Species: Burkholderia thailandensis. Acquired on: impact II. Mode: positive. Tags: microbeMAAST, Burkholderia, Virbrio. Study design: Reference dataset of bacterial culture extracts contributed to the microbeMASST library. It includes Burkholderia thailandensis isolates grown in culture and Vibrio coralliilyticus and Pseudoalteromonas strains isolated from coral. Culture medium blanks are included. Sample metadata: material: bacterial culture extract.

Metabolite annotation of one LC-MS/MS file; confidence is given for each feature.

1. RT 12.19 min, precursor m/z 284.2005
284.201 100 C19H26NO+ precursor
173.083 62 C11H11NO+•
184.076 10 C12H10NO+
186.091 9 C12H12NO+ loss of C7H14
174.088 9
198.091 8 C13H12NO+ loss of C6H14
144.080 7 C10H10N+
187.098 4
172.075 4 C11H10NO+
200.106 3 C13H14NO+ loss of C6H12
212.108 3
Interpretation: The ion is C19H26NO+.

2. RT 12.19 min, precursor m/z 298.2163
298.216 100 C20H28NO+ precursor
173.083 45 C11H11NO+•
174.088 8
186.091 6 C12H12NO+
198.091 6 C13H12NO+
184.076 6 C12H10NO+
144.080 5 C10H10N+
172.076 3 C11H10NO+
176.070 3
187.098 3
212.108 2 C14H14NO+ loss of C6H14
200.107 2 C13H14NO+ loss of C7H14
199.097 2
Interpretation: Ion C20H28NO+, likely [M+H]+ of C20H27NO; structure open. Class: Quinolines and derivatives.
Candidates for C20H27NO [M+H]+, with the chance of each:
- 2-dec-2-enyl-3-methyl-1H-quinolin-4-one, CCCCCCCC=CCc1[nH]c2ccccc2c(=O)c1C (in silico) 8%
- 3-ethyl-2-non-2-enyl-1H-quinolin-4-one, CCCCCCC=CCc1[nH]c2ccccc2c(=O)c1CC 7%
- 1,3-dimethyl-2-[(E)-non-2-enyl]quinolin-4-one, CCCCCCC=CCc1c(C)c(=O)c2ccccc2n1C 4%
- other 81%

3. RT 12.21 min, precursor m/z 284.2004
284.201 100 C19H26NO+ precursor
173.083 63 C11H11NO+•
184.076 10 C12H10NO+
174.088 10
186.091 9 C12H12NO+ loss of C7H14
198.091 8 C13H12NO+ loss of C6H14
144.080 7 C10H10N+
172.075 4 C11H10NO+
187.098 3
200.106 3 C13H14NO+ loss of C6H12
Interpretation: The ion is C19H26NO+. Class: Quinolines and derivatives.

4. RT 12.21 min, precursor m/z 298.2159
298.216 100 C20H28NO+ precursor
173.083 40 C11H11NO+•
184.076 6 C12H10NO+
174.088 6
198.091 6 C13H12NO+
186.092 6 C12H12NO+
144.080 4 C10H10N+
172.075 4 C11H10NO+
187.099 3
176.070 3
212.107 3 C14H14NO+ loss of C6H14
200.106 2 C13H14NO+ loss of C7H14
199.098 2
Interpretation: Ion C20H28NO+, likely [M+H]+ of C20H27NO; structure open. Class: Quinolines and derivatives.
Candidates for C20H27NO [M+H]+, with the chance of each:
- 2-dec-2-enyl-3-methyl-1H-quinolin-4-one, CCCCCCCC=CCc1[nH]c2ccccc2c(=O)c1C (in silico) 8%
- 3-ethyl-2-non-2-enyl-1H-quinolin-4-one, CCCCCCC=CCc1[nH]c2ccccc2c(=O)c1CC 7%
- 1,3-dimethyl-2-[(E)-non-2-enyl]quinolin-4-one, CCCCCCC=CCc1c(C)c(=O)c2ccccc2n1C 4%
- other 81%

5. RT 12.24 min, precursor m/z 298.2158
298.216 100 C20H28NO+ precursor
173.083 43 C11H11NO+•
198.092 7 C13H12NO+
174.088 7
186.092 7 C12H12NO+
184.076 6 C12H10NO+
144.080 5 C10H10N+
172.076 5 C11H10NO+
187.098 3
200.107 3 C13H14NO+ loss of C7H14
176.070 2
212.107 2 C14H14NO+ loss of C6H14
199.097 2
Interpretation: Ion C20H28NO+, likely [M+H]+ of C20H27NO; structure open. Class: Quinolines and derivatives.
Candidates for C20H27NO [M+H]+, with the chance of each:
- 2-dec-2-enyl-3-methyl-1H-quinolin-4-one, CCCCCCCC=CCc1[nH]c2ccccc2c(=O)c1C (in silico) 8%
- 3-ethyl-2-non-2-enyl-1H-quinolin-4-one, CCCCCCC=CCc1[nH]c2ccccc2c(=O)c1CC 7%
- 1,3-dimethyl-2-[(E)-non-2-enyl]quinolin-4-one, CCCCCCC=CCc1c(C)c(=O)c2ccccc2n1C 4%
- other 81%

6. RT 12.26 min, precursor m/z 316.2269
316.227 100 C20H30NO2+ precursor
173.083 63 C11H11NO+•
176.070 15 C10H10NO2+
200.108 15 C13H14NO+
186.092 12 C12H12NO+
174.087 9
187.097 5
144.081 5 C10H10N+
172.076 5 C11H10NO+
130.065 4 C9H8N+
314.210 4
298.217 3 C20H28NO+ loss of H2O
Interpretation: Level 3: related to the [M+H]+ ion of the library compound, CCCCCCCCCc1c(C)c(O)c2ccccc2[n+]1[O-], with +CH2 (+14.0157 Da). (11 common, 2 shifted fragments) So [M+H]+ of C20H29NO2. Reads as one more CH2 (methylated form or homolog). Treat the relationship as a lead only.

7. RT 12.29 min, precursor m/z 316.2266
316.227 100 C20H30NO2+ precursor
173.083 60 C11H11NO+•
200.107 15 C13H14NO+
176.071 11 C10H10NO2+
186.092 10 C12H12NO+
172.076 7 C11H10NO+
174.087 7
130.065 5 C9H8N+
314.213 4
158.059 4 C10H8NO+
144.081 4 C10H10N+
Interpretation: Ion C20H30NO2+, likely [M+H]+ of C20H29NO2; structure open. Class: Quinolines and derivatives.
Candidates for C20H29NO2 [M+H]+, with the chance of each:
- 2-decyl-1-hydroxy-3-methylquinolin-4-one, CCCCCCCCCCc1c(C)c(=O)c2ccccc2n1O 25%
- 3-decyl-1-hydroxy-2-methylquinolin-4-one, CCCCCCCCCCc1c(C)n(O)c2ccccc2c1=O 7%
- 1-methoxy-3-methyl-2-nonylquinolin-4-one, CCCCCCCCCc1c(C)c(=O)c2ccccc2n1OC 6%
- other 62%

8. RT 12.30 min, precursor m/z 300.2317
300.232 100 C20H30NO+ precursor
173.083 20 C11H11NO+•
298.217 8
186.091 5 C12H12NO+
174.088 4
144.081 2 C10H10N+
176.070 2
187.098 2 C12H13NO+•
198.091 1
172.076 1 C11H10NO+
200.108 1
184.075 1
130.065 1 C9H8N+
Interpretation: Ion C20H30NO+, likely [M+H]+ of C20H29NO; structure open. Class: Quinolines and derivatives.
Candidates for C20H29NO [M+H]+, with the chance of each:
- 2-decyl-3-methyl-1H-quinolin-4-one, CCCCCCCCCCc1[nH]c2ccccc2c(=O)c1C (in silico) 19%
- 2-Undecyl-4(1H)-quinolinone, CCCCCCCCCCCc1cc(=O)c2ccccc2[nH]1 4%
- CCCCCCCCCCc1cc(OC)c2ccccc2n1 4%
- 2-(6,7-dimethyloctyl)-3-methyl-1H-quinolin-4-one, Cc1c(CCCCCC(C)C(C)C)[nH]c2ccccc2c1=O 4%
- 1-methyl-2-n-decylquinolin-4(1h)-one, CCCCCCCCCCc1cc(=O)c2ccccc2n1C 3%
- other 66%

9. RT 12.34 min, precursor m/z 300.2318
300.232 100 C20H30NO+ precursor
173.083 26 C11H11NO+•
298.217 10
186.091 7 C12H12NO+
174.088 4
176.071 3
198.092 3
144.081 3 C10H10N+
172.076 2 C11H10NO+
184.075 2
187.098 2
212.108 1
Interpretation: Ion C20H30NO+, likely [M+H]+ of C20H29NO; structure open.
Candidates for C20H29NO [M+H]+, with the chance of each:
- 2-decyl-3-methyl-1H-quinolin-4-one, CCCCCCCCCCc1[nH]c2ccccc2c(=O)c1C (in silico) 19%
- 2-Undecyl-4(1H)-quinolinone, CCCCCCCCCCCc1cc(=O)c2ccccc2[nH]1 4%
- CCCCCCCCCCc1cc(OC)c2ccccc2n1 4%
- 2-(6,7-dimethyloctyl)-3-methyl-1H-quinolin-4-one, Cc1c(CCCCCC(C)C(C)C)[nH]c2ccccc2c1=O 4%
- 1-methyl-2-n-decylquinolin-4(1h)-one, CCCCCCCCCCc1cc(=O)c2ccccc2n1C 3%
- other 66%

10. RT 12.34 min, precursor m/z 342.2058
300.195 100 C19H26NO2+ loss of C2H2O
342.206 40 C21H28NO3+ precursor
301.199 20
173.084 12 C11H11NO+•
172.075 7 C11H10NO+
176.071 7
198.091 6 C13H12NO+
184.076 5 C12H10NO+
202.085 5
144.081 4 C10H10N+
Interpretation: The ion is C21H28NO3+. Class: Quinolines and derivatives.

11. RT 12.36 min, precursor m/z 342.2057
300.196 100 C19H26NO2+ loss of C2H2O
342.206 41 C21H28NO3+ precursor
301.199 19
173.083 11 C11H11NO+•
198.091 8 C13H12NO+
172.076 6 C11H10NO+
176.071 5 C10H10NO2+
174.091 4 C11H12NO+
Interpretation: The ion is C21H28NO3+.

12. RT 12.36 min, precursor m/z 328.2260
328.227 100 C21H30NO2+ precursor
173.083 15 C11H11NO+•
172.076 12 C11H10NO+
198.091 8 C13H12NO+
144.080 6 C10H10N+
176.070 5 C10H10NO2+
186.092 5 C12H12NO+
212.107 5 C14H14NO+
284.202 5 C19H26NO+ loss of C2H4O
160.075 4 C10H10NO+
174.089 4
118.065 3 C8H8N+
130.064 3 C9H8N+
Interpretation: Ion C21H30NO2+, likely [M+H]+ of C21H29NO2; structure open. Class: Quinolines and derivatives.
Candidates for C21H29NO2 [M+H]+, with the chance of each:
- CCCCCCCCC=CCc1c(C)c(O)c2ccccc2[n+]1[O-] (in silico) 13%
- other 87%

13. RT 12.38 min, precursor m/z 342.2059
300.196 100 C19H26NO2+ loss of C2H2O
342.206 51 C21H28NO3+ precursor
301.199 22
173.083 10
198.092 7 C13H12NO+
172.076 6 C11H10NO+
174.091 5 C11H12NO+
176.071 5 C10H10NO2+
Interpretation: The ion is C21H28NO3+. Class: Quinolines and derivatives.

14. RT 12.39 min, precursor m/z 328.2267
328.227 100 C21H30NO2+ precursor
173.083 11 C11H11NO+•
172.076 9 C11H10NO+
198.091 8 C13H12NO+
174.090 5
184.076 4 C12H10NO+
144.081 4 C10H10N+
212.107 4 C14H14NO+
176.071 3 C10H10NO2+
186.091 3 C12H12NO+
130.065 3 C9H8N+
160.076 3 C10H10NO+
226.123 2 C15H16NO+
158.060 2 C10H8NO+
118.065 2 C8H8N+
199.097 2
202.086 1 C12H12NO2+
189.079 1 C11H11NO2+•
Interpretation: Ion C21H30NO2+; neutral C21H29NO2, RDBE 8; structure open.

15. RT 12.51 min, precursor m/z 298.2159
173.084 100 C11H11NO+•
298.217 85 C20H28NO+ precursor
172.076 44 C11H10NO+
198.091 39 C13H12NO+
189.078 35
144.081 32 C10H10N+
212.107 26 C14H14NO+ loss of C6H14
184.076 25 C12H10NO+
176.071 25
186.091 24 C12H12NO+
174.091 18 C11H12NO+
130.065 14 C9H8N+
160.077 14
200.072 13
202.085 12
226.123 10 C15H16NO+ loss of C5H12
158.061 10 C10H8NO+
118.065 9 C8H8N+
Interpretation: Ion C20H28NO+, likely [M+H]+ of C20H27NO; structure open. Class: Quinolines and derivatives.
Candidates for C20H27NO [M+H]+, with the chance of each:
- 2-dec-2-enyl-3-methyl-1H-quinolin-4-one, CCCCCCCC=CCc1[nH]c2ccccc2c(=O)c1C (in silico) 8%
- 3-ethyl-2-non-2-enyl-1H-quinolin-4-one, CCCCCCC=CCc1[nH]c2ccccc2c(=O)c1CC 7%
- 1,3-dimethyl-2-[(E)-non-2-enyl]quinolin-4-one, CCCCCCC=CCc1c(C)c(=O)c2ccccc2n1C 4%
- other 81%

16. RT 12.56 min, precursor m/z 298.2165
173.083 100 C11H11NO+•
298.216 83 C20H28NO+ precursor
198.092 40 C13H12NO+
172.076 36 C11H10NO+
186.091 28 C12H12NO+
176.072 27
189.078 27
144.081 25 C10H10N+
184.075 20 C12H10NO+
174.090 18 C11H12NO+
212.107 17 C14H14NO+ loss of C6H14
160.075 15 C10H10NO+
130.065 14 C9H8N+
226.122 11 C15H16NO+ loss of C5H12
197.083 11
118.065 9 C8H8N+
Interpretation: Ion C20H28NO+, likely [M+H]+ of C20H27NO; structure open.
Candidates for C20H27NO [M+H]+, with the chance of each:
- 3-ethyl-2-non-1-enyl-1H-quinolin-4-one, CCCCCCCC=Cc1[nH]c2ccccc2c(=O)c1CC 11%
- 1,3-dimethyl-2-[(E)-non-2-enyl]quinolin-4-one, CCCCCCC=CCc1c(C)c(=O)c2ccccc2n1C 7%
- 2-dec-2-enyl-3-methyl-1H-quinolin-4-one, CCCCCCCC=CCc1[nH]c2ccccc2c(=O)c1C (in silico) 6%
- 2-[(E)-dec-1-enyl]-1-methylquinolin-4-one, CCCCCCCCC=Cc1cc(=O)c2ccccc2n1C 4%
- other 72%

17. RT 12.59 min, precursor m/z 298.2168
173.083 100 C11H11NO+•
298.217 76 C20H28NO+ precursor
172.076 41 C11H10NO+
198.091 39 C13H12NO+
144.080 37 C10H10N+
212.107 32 C14H14NO+ loss of C6H14
184.075 26 C12H10NO+
174.089 24
176.071 22
189.077 22
186.092 21 C12H12NO+
187.099 15 C12H13NO+•
130.064 13 C9H8N+
118.065 12 C8H8N+
Interpretation: Ion C20H28NO+, likely [M+H]+ of C20H27NO; structure open.
Candidates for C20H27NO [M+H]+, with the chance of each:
- 2-dec-2-enyl-3-methyl-1H-quinolin-4-one, CCCCCCCC=CCc1[nH]c2ccccc2c(=O)c1C (in silico) 8%
- 3-ethyl-2-non-2-enyl-1H-quinolin-4-one, CCCCCCC=CCc1[nH]c2ccccc2c(=O)c1CC 7%
- 1,3-dimethyl-2-[(E)-non-2-enyl]quinolin-4-one, CCCCCCC=CCc1c(C)c(=O)c2ccccc2n1C 4%
- other 81%

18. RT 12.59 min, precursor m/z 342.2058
300.195 100 C19H26NO2+ loss of C2H2O
342.206 45 C21H28NO3+ precursor
301.199 20
173.083 10 C11H11NO+•
198.091 8 C13H12NO+
172.076 6 C11H10NO+
176.070 6 C10H10NO2+
174.090 4
Interpretation: The ion is C21H28NO3+.

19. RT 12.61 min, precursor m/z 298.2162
173.084 100 C11H11NO+•
298.217 78 C20H28NO+ precursor
198.092 36 C13H12NO+
172.075 36 C11H10NO+
184.074 28
144.081 26 C10H10N+
174.090 21
186.091 21 C12H12NO+
176.071 21
189.079 20
130.064 14 C9H8N+
212.105 14
160.078 13
Interpretation: Ion C20H28NO+, likely [M+H]+ of C20H27NO; structure open. Class: Quinolines and derivatives.
Candidates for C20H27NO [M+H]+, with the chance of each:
- 3-ethyl-2-non-1-enyl-1H-quinolin-4-one, CCCCCCCC=Cc1[nH]c2ccccc2c(=O)c1CC 11%
- 1,3-dimethyl-2-[(E)-non-2-enyl]quinolin-4-one, CCCCCCC=CCc1c(C)c(=O)c2ccccc2n1C 7%
- 2-dec-2-enyl-3-methyl-1H-quinolin-4-one, CCCCCCCC=CCc1[nH]c2ccccc2c(=O)c1C (in silico) 6%
- 2-[(E)-dec-1-enyl]-1-methylquinolin-4-one, CCCCCCCCC=Cc1cc(=O)c2ccccc2n1C 4%
- other 72%

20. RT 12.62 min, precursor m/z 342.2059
300.195 100 C19H26NO2+ loss of C2H2O
342.206 42 C21H28NO3+ precursor
301.199 19
173.083 11 C11H11NO+•
198.091 8 C13H12NO+
172.076 7 C11H10NO+
176.070 5 C10H10NO2+
174.090 5
Interpretation: The ion is C21H28NO3+. Class: Quinolines and derivatives.

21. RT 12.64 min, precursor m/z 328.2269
328.227 100 C21H30NO2+ precursor
173.083 17 C11H11NO+•
172.075 15 C11H10NO+
198.092 14 C13H12NO+
144.081 7 C10H10N+
174.091 7 C11H12NO+
184.075 6 C12H10NO+
212.107 6 C14H14NO+
176.070 6 C10H10NO2+
130.066 6 C9H8N+
186.091 5 C12H12NO+
160.076 5 C10H10NO+
226.122 4 C15H16NO+
118.065 4 C8H8N+
158.060 4 C10H8NO+
202.086 3 C12H12NO2+
197.082 3
216.102 2 C13H14NO2+
Interpretation: Level 4: C21H29NO2 | [M+H]+.

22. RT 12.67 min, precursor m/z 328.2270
328.227 100 C21H30NO2+ precursor
173.083 14 C11H11NO+•
172.076 11 C11H10NO+
198.091 10 C13H12NO+
144.080 8 C10H10N+
176.070 5 C10H10NO2+
184.076 5 C12H10NO+
130.065 5 C9H8N+
174.090 5
186.090 4 C12H12NO+
212.105 4
160.075 4 C10H10NO+
226.122 3 C15H16NO+
118.065 3 C8H8N+
199.097 3
202.085 2 C12H12NO2+
158.060 2 C10H8NO+
Interpretation: C21H30NO2+ fits the precursor and fragments; [M+H]+ of C21H29NO2. Structure not assigned.

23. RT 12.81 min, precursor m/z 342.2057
300.196 100 C19H26NO2+ loss of C2H2O
342.206 50 C21H28NO3+ precursor
301.199 19
173.083 11 C11H11NO+•
198.092 7 C13H12NO+
172.075 6 C11H10NO+
176.071 5 C10H10NO2+
174.090 5 C11H12NO+
Interpretation: The ion is C21H28NO3+. Class: Quinolines and derivatives.

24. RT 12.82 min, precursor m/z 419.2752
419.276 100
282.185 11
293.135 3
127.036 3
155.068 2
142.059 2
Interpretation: No annotation.

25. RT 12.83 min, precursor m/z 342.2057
300.196 100 C19H26NO2+ loss of C2H2O
342.206 52 C21H28NO3+ precursor
301.199 19
173.084 10
198.091 8 C13H12NO+
172.076 6 C11H10NO+
176.070 6 C10H10NO2+
174.091 5 C11H12NO+
Interpretation: The ion is C21H28NO3+. Class: Quinolines and derivatives.

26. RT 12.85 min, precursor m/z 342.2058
300.196 100 C19H26NO2+ loss of C2H2O
342.206 40 C21H28NO3+ precursor
301.199 19
173.084 12 C11H11NO+•
198.092 9 C13H12NO+
172.076 7 C11H10NO+
176.071 7 C10H10NO2+
174.090 6
160.076 4 C10H10NO+
Interpretation: The ion is C21H28NO3+. Class: Quinolines and derivatives.

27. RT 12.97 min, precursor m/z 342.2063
300.196 100 C19H26NO2+ loss of C2H2O
284.202 64 C19H26NO+ loss of C2H2O2
342.206 52 C21H28NO3+ precursor
173.083 23 C11H11NO+•
285.204 21
301.198 20
198.093 11
172.075 11 C11H10NO+
176.070 7 C10H10NO2+
174.090 6 C11H12NO+
212.108 6
184.078 5
202.087 5
Interpretation: The ion is C21H28NO3+. Class: Quinolines and derivatives.

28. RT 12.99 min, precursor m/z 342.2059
300.196 100 C19H26NO2+ loss of C2H2O
342.207 52 C21H28NO3+ precursor
284.201 48 C19H26NO+ loss of C2H2O2
301.199 18
173.083 16 C11H11NO+•
285.204 14
198.092 9 C13H12NO+
174.089 8
176.070 8 C10H10NO2+
172.077 5
184.077 5
144.081 5 C10H10N+
186.090 4 C12H12NO+
Interpretation: The ion is C21H28NO3+.

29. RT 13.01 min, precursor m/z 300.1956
300.196 100 C19H26NO2+ precursor
173.083 29 C11H11NO+•
198.092 20 C13H12NO+
172.076 15 C11H10NO+
184.076 13 C12H10NO+
144.081 12 C10H10N+
176.071 11 C10H10NO2+
282.185 11 C19H24NO+ loss of H2O
298.217 10
202.086 10 C12H12NO2+ loss of C7H14
186.091 9 C12H12NO+
174.090 8 C11H12NO+
212.107 8 C14H14NO+ loss of C5H12O
133.100 8
197.083 7 C13H11NO+•
159.116 6
130.065 6 C9H8N+
158.060 6 C10H8NO+
Interpretation: C19H25NO2, [M+H]+: CCCCCCC=CCc1c(C)c(O)c2ccccc2[n+]1[O-] or an isomer (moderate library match). Possibly an in-source product of 27.
